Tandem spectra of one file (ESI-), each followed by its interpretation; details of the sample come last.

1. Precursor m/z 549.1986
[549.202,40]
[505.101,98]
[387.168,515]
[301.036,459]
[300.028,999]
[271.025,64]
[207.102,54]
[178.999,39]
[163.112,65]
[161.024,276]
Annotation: Ion formula C27H33O12-; adduct and structure open. Observed at 236 s. CE 30.
Peaks:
- 549.202 = C27H33O12- precursor
- 387.168 = C18H27O9-
- 301.036 = C15H9O7-
- 300.028 = C15H8O7-•
- 207.102 = C12H15O3-
- 163.112 = C11H15O-
- 161.024 = C9H5O3-

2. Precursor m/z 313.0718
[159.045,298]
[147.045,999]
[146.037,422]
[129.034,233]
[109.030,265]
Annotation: Ion formula C17H13O6-; adduct and structure open. Observed at 215 s. CE 30.
Peaks:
- 159.045 = C10H7O2-
- 147.045 = C9H7O2-
- 146.037 = C9H6O2-•
- 129.034 = C9H5O-
- 109.030 = C6H5O2-

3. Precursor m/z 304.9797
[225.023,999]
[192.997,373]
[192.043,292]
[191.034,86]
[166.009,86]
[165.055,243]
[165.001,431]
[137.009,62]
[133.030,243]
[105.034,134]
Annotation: Ion C10H9O7S2-, likely [M-H]- of C10H10O7S2; structure open. Observed at 234 s. CE 30.
Peaks:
- 225.023 = C10H9O4S-
- 192.997 = C9H5O3S-
- 192.043 = C10H8O4-•
- 165.055 = C9H9O3-
- 165.001 = C8H5O2S-
- 137.009 = C3H5O6-
- 133.030 = C8H5O2-
- 105.034 = C7H5O-

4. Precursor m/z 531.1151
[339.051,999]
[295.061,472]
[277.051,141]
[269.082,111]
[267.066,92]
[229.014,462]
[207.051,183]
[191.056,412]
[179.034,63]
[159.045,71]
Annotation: Ion formula C25H23O13-; adduct and structure open. Observed at 219 s. CE 30.
Peaks:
- 339.051 = C18H11O7-
- 295.061 = C17H11O5-
- 277.051 = C17H9O4-
- 269.082 = C16H13O4-
- 267.066 = C16H11O4-
- 207.051 = C7H11O7-
- 191.056 = C7H11O6-
- 179.034 = C9H7O4-
- 159.045 = C10H7O2-

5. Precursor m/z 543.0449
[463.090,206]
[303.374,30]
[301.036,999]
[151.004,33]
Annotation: Ion C21H19O15S-, likely [M-H]- of C21H20O15S; structure open. Class: Flavonoids. Observed at 207 s. CE 30.
Peaks:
- 463.090 = C21H19O12-
- 301.036 = C15H9O7-

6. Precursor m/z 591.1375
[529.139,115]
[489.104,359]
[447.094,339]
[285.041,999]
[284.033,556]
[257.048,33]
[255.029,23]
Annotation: Level 3: C27H28O15 | [M-H]- | CC(O)(CC(=O)O)CC(=O)OCC1OC(Oc2c(-c3ccc(O)cc3)oc3cc(O)cc(O)c3c2=O)C(O)C(O)C1O or isomer. Belongs to Saccharolipids. Observed at 239 s. CE 30.
Peaks:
- 489.104 = C23H21O12-
- 447.094 = C21H19O11-
- 285.041 = C15H9O6-
- 284.033 = C15H8O6-•

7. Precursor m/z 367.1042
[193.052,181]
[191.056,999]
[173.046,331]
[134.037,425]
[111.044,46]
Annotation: Tentative: 3-O-Feruloylquinic acid (C17H20O9, [M-H]-), COc1cc(C=CC(=O)OC2CC(O)(C(=O)O)CC(O)C2O)ccc1O, or a close isomer. Alternative with the same formula: 4-Feruloylquinic acid (COc1cc(C=CC(=O)OC2C(O)CC(O)(C(=O)O)CC2O)ccc1O). Class: Organic oxygen compounds / Organooxygen compounds. Observed at 220 s. CE 30.
Peaks:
- 191.056 = C7H11O6-
- 173.046 = C7H9O5-
- 134.037 = C8H6O2-•

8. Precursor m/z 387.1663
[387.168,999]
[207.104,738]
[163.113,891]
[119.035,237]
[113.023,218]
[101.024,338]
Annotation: Ion C18H27O9-, likely [M-H]- of C18H28O9; structure open. Class: Fatty Acyls. Observed at 223 s. CE 30.
Peaks:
- 387.168 = C18H27O9- precursor
- 163.113 = C11H15O-
- 119.035 = C4H7O4-
- 101.024 = C4H5O3-
Possible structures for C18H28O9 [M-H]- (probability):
- 12:4+3O fatty acyl hexoside, O=C(O)CC1CCC(=O)C1CC=CCCOC1OC(CO)C(O)C(O)C1O 0.07
- beta-Glucopyranosyl-11-hydroxyjasmonic acid, CC(C=CCC1C(=O)CCC1CC(=O)O)OC1OC(CO)C(O)C(O)C1O 0.05
- CC=CC(CC1C(=O)CCC1CC(=O)O)OC1OC(CO)C(O)C(O)C1O 0.04
- something else 0.84

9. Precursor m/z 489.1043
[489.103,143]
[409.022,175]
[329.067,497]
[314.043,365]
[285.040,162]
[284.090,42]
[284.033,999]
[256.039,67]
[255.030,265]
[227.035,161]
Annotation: Ion formula C23H21O12-; adduct and structure open. Class: Flavonoids. Observed at 240 s. CE 30.
Peaks:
- 489.103 = C23H21O12- precursor
- 329.067 = C17H13O7-
- 314.043 = C16H10O7-•
- 285.040 = C15H9O6-
- 284.033 = C15H8O6-•
- 227.035 = C13H7O4-

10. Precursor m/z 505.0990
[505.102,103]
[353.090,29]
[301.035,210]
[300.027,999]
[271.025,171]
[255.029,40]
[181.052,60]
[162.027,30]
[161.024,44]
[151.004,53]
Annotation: [M-H]-, C23H22O13, C1(O)C(COC(C)=O)OC(Oc2c(-c3ccc(O)c(O)c3)oc3cc(O)cc(O)c3c2=O)C(O)C1O, Quercetin-3-O-glucosyl-6''-acetate [level 2] No standard was run, so an isomer is possible. (Phenylpropanoids and polyketides > Flavonoids). Observed at 232 s. CE 30.
Peaks:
- 505.102 = C23H21O13- precursor
- 301.035 = C15H9O7-
- 300.027 = C15H8O7-•

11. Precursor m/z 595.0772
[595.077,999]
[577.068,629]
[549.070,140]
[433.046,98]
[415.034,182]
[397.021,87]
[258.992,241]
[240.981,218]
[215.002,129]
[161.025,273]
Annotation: Ion formula C25H23O15S-; adduct and structure open. Class: Organooxygen compounds. Observed at 221 s. CE 30.
Peaks:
- 595.077 = C25H23O15S- precursor
- 577.068 = C25H21O14S-
- 549.070 = C24H21O13S-
- 433.046 = C16H17O12S-
- 415.034 = C16H15O11S-
- 258.992 = C9H7O7S-
- 240.981 = C9H5O6S-
- 215.002 = C8H7O5S-
- 161.025 = C9H5O3-

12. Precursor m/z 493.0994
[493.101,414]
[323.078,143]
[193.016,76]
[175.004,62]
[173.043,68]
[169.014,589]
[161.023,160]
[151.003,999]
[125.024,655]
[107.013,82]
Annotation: Ion C22H21O13-, likely [M-H]- of C22H22O13; structure open. Observed at 224 s. CE 30.
Peaks:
- 493.101 = C22H21O13- precursor
- 323.078 = C15H15O8-
- 169.014 = C7H5O5-
- 125.024 = C6H5O3-

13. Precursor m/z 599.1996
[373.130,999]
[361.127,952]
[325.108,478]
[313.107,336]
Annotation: Ion C27H35O15-, likely [M+HCOO]- of C26H34O13; structure open. Observed at 201 s. CE 30.
Peaks:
- 373.130 = C20H21O7-
- 361.127 = C19H21O7-
- 325.108 = C19H17O5-
- 313.107 = C18H17O5-

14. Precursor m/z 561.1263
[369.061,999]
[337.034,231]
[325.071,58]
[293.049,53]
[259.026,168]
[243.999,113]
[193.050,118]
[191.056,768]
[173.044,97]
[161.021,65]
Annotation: Ion formula C26H25O14-; adduct and structure open. Observed at 225 s. CE 30.
Peaks:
- 369.061 = C19H13O8-
- 325.071 = C18H13O6-
- 259.026 = C13H7O6-
- 193.050 = C10H9O4-
- 191.056 = C7H11O6-

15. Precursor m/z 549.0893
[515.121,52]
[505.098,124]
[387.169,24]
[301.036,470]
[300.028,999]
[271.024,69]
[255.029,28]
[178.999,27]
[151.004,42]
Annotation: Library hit: Quercetin 3-O-malonylglucoside; C24H22O15; [M-H]-; O=C(O)CC(=O)OCC1OC(Oc2c(-c3ccc(O)c(O)c3)oc3cc(O)cc(O)c3c2=O)C(O)C(O)C1O. No standard was run, so an isomer is possible. Compound class: Phenylpropanoids and polyketides / Flavonoids. Observed at 233 s. CE 30.
Peaks:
- 301.036 = C15H9O7-
- 300.028 = C15H8O7-•

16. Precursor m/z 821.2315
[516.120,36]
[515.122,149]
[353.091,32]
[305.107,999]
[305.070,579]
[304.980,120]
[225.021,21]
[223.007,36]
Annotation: No confident match or formula. Observed at 227 s. CE 30.

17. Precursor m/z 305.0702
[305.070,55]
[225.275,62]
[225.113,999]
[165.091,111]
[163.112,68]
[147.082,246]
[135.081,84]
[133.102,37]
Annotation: Formula only (level 4): ion C12H17O7S-; adduct uncertain. Observed at 215 s. CE 30.
Peaks:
- 305.070 = C12H17O7S- precursor
- 225.113 = C12H17O4-
- 165.091 = C10H13O2-
- 147.082 = C10H11O-
- 135.081 = C9H11O-

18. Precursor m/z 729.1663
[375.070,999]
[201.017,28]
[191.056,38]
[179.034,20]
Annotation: Ion formula C32H34NaO18-; adduct and structure open. This ion alone may not settle the call. Observed at 187 s. CE 30.
Peaks:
- 375.070 = C16H16NaO9-

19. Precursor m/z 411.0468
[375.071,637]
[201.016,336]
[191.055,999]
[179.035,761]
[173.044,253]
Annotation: Unknown. Observed at 200 s. CE 30.

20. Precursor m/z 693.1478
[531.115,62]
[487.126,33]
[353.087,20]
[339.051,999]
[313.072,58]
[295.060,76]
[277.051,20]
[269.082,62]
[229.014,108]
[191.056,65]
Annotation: Ion C34H29O16-, likely [M-H]- of C34H30O16; structure open. Observed at 231 s. CE 30.
Peaks:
- 531.115 = C25H23O13-
- 339.051 = C18H11O7-
- 313.072 = C17H13O6-
- 295.060 = C17H11O5-
- 269.082 = C16H13O4-
- 191.056 = C7H11O6-

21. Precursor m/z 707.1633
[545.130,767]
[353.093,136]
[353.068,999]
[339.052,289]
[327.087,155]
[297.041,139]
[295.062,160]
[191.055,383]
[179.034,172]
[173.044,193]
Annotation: Ion C35H31O16-, likely [M-H]- of C35H32O16; structure open. Class: 2-arylbenzofuran flavonoids. Observed at 239 s. CE 30.
Peaks:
- 545.130 = C26H25O13-
- 353.068 = C19H13O7-
- 339.052 = C18H11O7-
- 327.087 = C18H15O6-
- 297.041 = C16H9O6-
- 295.062 = C17H11O5-
- 191.055 = C7H11O6-
- 179.034 = C9H7O4-

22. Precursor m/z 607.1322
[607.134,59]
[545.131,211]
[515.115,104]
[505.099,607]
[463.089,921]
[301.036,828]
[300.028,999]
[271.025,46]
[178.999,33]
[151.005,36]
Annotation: Ion formula C27H27O16-; adduct and structure open. Class: Flavonoids. Observed at 233 s. CE 30.
Peaks:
- 607.134 = C27H27O16- precursor
- 545.131 = C26H25O13-
- 505.099 = C23H21O13-
- 463.089 = C21H19O12-
- 301.036 = C15H9O7-
- 300.028 = C15H8O7-•

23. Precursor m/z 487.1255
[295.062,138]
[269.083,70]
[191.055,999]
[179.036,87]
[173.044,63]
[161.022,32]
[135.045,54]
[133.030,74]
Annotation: Ion formula C24H23O11-; adduct and structure open. Possibly formed in the source. Observed at 219 s. CE 30.
Peaks:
- 295.062 = C17H11O5-
- 269.083 = C16H13O4-
- 191.055 = C7H11O6-
- 179.036 = C9H7O4-
- 173.044 = C7H9O5-
- 135.045 = C8H7O2-
- 133.030 = C8H5O2-

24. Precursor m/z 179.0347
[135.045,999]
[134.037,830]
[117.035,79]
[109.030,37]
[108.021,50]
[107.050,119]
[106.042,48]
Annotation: Caffeic acid, C9H8O4, [M-H]-, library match (level 2). SMILES C(=CC(=O)O)c1ccc(O)c(O)c1. Compound class: Cinnamic acids and derivatives. Observed at 180 s. CE 30.
Peaks:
- 135.045 = C8H7O2-
- 134.037 = C8H6O2-•
- 117.035 = C8H5O-
- 109.030 = C6H5O2-
- 107.050 = C7H7O-

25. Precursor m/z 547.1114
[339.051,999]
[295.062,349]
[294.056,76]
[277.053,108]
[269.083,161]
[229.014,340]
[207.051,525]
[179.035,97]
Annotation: Ion formula C25H23O14-; adduct and structure open. Observed at 215 s. CE 30.
Peaks:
- 339.051 = C18H11O7-
- 295.062 = C17H11O5-
- 207.051 = C7H11O7-
- 179.035 = C9H7O4-

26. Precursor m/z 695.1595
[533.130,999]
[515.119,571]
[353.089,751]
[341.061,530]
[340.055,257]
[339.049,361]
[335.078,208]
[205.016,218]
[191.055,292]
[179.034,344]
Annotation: Ion formula C34H31O16-; adduct and structure open. Class: Organooxygen compounds. Observed at 234 s. CE 30.
Peaks:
- 533.130 = C25H25O13-
- 515.119 = C25H23O12-
- 353.089 = C16H17O9-
- 339.049 = C18H11O7-
- 335.078 = C16H15O8-

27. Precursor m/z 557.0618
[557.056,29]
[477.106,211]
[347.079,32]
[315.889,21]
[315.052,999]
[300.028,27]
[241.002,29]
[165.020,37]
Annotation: Ion C22H21O15S-, likely [M-H]- of C22H22O15S; structure open. Observed at 239 s. CE 30.
Peaks:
- 557.056 = C22H21O15S- precursor
- 315.052 = C16H11O7-

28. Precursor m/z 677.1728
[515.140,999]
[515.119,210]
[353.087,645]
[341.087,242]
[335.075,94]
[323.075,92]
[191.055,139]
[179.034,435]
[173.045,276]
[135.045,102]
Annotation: Ion C31H33O17-, likely [M-H]- of C31H34O17; structure open. Class: Organooxygen compounds. Observed at 225 s. CE 30.
Peaks:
- 515.140 = C22H27O14-
- 515.119 = C25H23O12-
- 353.087 = C16H17O9-
- 341.087 = C15H17O9-
- 179.034 = C9H7O4-
- 173.045 = C7H9O5-
- 135.045 = C8H7O2-
Possible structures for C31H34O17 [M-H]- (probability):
- O=C(C=Cc1ccc(O)c(O)c1)OC1CC(O)(C(=O)O)CC(O)C1OC(=O)C=Cc1ccc(OC2OC(CO)C(O)C(O)C2O)c(O)c1 0.16
- O=C(C=Cc1ccc(OC2OC(CO)C(O)C(O)C2O)c(O)c1)OC1CC(OC(=O)C=Cc2ccc(O)c(O)c2)(C(=O)O)CC(O)C1O 0.04
- something else 0.80

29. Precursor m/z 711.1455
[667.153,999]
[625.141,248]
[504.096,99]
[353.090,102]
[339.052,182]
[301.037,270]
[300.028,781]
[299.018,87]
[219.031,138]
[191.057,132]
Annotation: Ion C30H31O20-, likely [M-H]- of C30H32O20; structure open. Class: Flavonoids. Observed at 223 s. CE 30.
Peaks:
- 667.153 = C29H31O18-
- 625.141 = C27H29O17-
- 339.052 = C18H11O7-
- 300.028 = C15H8O7-•
- 191.057 = C7H11O6-
Possible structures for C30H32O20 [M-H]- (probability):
- O=C(O)CC(=O)OCC1OC(OC2C(Oc3c(-c4ccc(O)c(O)c4)oc4cc(O)cc(O)c4c3=O)OC(CO)C(O)C2O)C(O)C(O)C1O (in silico) 0.14
- O=C(O)CC(=O)OCC1OC(Oc2c(-c3ccc(O)c(O)c3)oc3cc(O)cc(O)c3c2=O)C(OC2OC(CO)C(O)C(O)C2O)C(O)C1O (in silico) 0.07
- something else 0.79

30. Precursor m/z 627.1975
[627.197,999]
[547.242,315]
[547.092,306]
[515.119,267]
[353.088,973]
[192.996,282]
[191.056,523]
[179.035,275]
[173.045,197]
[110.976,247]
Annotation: Best formula C32H34F2N2O7S as [M-H]-; not identified further. Observed at 233 s. CE 30.
Peaks:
- 627.197 = C32H33F2N2O7S- precursor
- 547.242 = C32H33F2N2O4-
- 515.119 = C29H22FNO5S-•
- 192.996 = C9H5O3S-
- 191.056 = C7H11O6-
- 110.976 = CH3O4S-

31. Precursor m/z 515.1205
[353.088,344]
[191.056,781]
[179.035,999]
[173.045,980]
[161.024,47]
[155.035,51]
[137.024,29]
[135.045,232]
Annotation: Ion formula C25H23O12-; adduct and structure open. Class: Organooxygen compounds. Possibly formed in the source. Observed at 236 s. CE 30.
Peaks:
- 353.088 = C16H17O9-
- 191.056 = C7H11O6-
- 179.035 = C9H7O4-
- 173.045 = C7H9O5-
- 161.024 = C9H5O3-
- 155.035 = C7H7O4-
- 135.045 = C8H7O2-

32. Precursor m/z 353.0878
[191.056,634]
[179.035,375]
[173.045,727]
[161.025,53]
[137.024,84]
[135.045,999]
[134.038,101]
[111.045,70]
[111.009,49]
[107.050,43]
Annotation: Ion formula C16H17O9-; adduct and structure open. Class: Organooxygen compounds. Observed at 136 s. CE 30.
Peaks:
- 191.056 = C7H11O6-
- 179.035 = C9H7O4-
- 173.045 = C7H9O5-
- 161.025 = C9H5O3-
- 137.024 = C7H5O3-
- 135.045 = C8H7O2-
- 134.038 = C8H6O2-•
- 111.045 = C6H7O2-
- 111.009 = C5H3O3-
- 107.050 = C7H7O-

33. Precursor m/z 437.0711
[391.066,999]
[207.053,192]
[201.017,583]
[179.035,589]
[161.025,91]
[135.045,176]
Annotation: Ion formula C17H18NaO12-; adduct and structure open. This ion alone may not settle the call. Observed at 139 s. CE 30.
Peaks:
- 391.066 = C16H16NaO10-
- 201.017 = C9H6NaO4-
- 179.035 = C9H7O4-
- 161.025 = C9H5O3-
- 135.045 = C8H7O2-

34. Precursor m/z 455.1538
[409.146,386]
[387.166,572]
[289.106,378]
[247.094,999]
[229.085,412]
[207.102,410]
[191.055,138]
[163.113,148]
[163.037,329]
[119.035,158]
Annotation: Ion formula C19H28NaO11-; adduct and structure open. Class: Fatty Acyls. This ion alone may not settle the call. Observed at 218 s. CE 30.
Peaks:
- 409.146 = C18H26NaO9-
- 387.166 = C18H27O9-
- 289.106 = C14H18NaO5-
- 247.094 = C12H16NaO4-
- 229.085 = C12H14NaO3-
- 207.102 = C12H15O3-
- 163.113 = C11H15O-
- 163.037 = C7H8NaO3-
- 119.035 = C4H7O4-

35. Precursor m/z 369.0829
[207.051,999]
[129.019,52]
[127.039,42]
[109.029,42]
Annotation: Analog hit: 1-Caffeoylquinic acid | O=C(C=Cc1ccc(O)c(O)c1)OC1(C(=O)O)CC(O)C(O)C(O)C1 | [M-H]- | delta +15.9949 | +O. Ion C16H17O10-, neutral C16H18O10. Likely change: an extra oxygen (hydroxylated or oxidized form). The formula is firmer than the structure. Observed at 138 s. CE 30.
Peaks:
- 207.051 = C7H11O7-
- 127.039 = C6H7O3-
- 109.029 = C6H5O2-

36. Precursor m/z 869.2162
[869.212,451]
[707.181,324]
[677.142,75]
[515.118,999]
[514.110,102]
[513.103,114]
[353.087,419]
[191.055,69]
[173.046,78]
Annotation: Ion formula C41H41O21-; adduct and structure open. Observed at 225 s. CE 30.
Peaks:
- 869.212 = C41H41O21- precursor
- 707.181 = C32H35O18-
- 515.118 = C25H23O12-
- 514.110 = C25H22O12-•
- 513.103 = C25H21O12-
- 353.087 = C16H17O9-
- 191.055 = C7H11O6-
- 173.046 = C7H9O5-

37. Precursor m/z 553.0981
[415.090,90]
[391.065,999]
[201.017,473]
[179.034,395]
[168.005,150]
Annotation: Ion C25H22NaO13-, likely [M+Na-2H]- of C25H24O13; structure open. This ion alone may not settle the call. Observed at 221 s. CE 30.
Peaks:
- 415.090 = C17H19O12-
- 391.065 = C16H16NaO10-
- 201.017 = C9H6NaO4-
- 179.034 = C9H7O4-

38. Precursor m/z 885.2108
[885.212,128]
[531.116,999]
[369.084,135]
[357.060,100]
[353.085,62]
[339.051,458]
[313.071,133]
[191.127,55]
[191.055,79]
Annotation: Unassigned. Observed at 216 s. CE 30.

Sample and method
Sample origin: Ipomoea batatas
Instrument: Shimadzu LCMS-9030
Preparation in this study: Leaves ground in liquid nitrogen, extracted with 80% ice-cold methanol, sonicated, centrifuged, filtered (0.22 µm). Reversed-phase C18 UHPLC, Shimadzu LCMS-9030 qTOF, negative mode.
Sample: strain: Atacama; material: leaves; method: reversed-phase C18, negative mode, Shimadzu LCMS-9030 qTOF; extract: 80% methanol; chromatography: Reversed phase; Shim pack Velox C18 (100 x 2.1 mm, 2.7 um)
Dataset: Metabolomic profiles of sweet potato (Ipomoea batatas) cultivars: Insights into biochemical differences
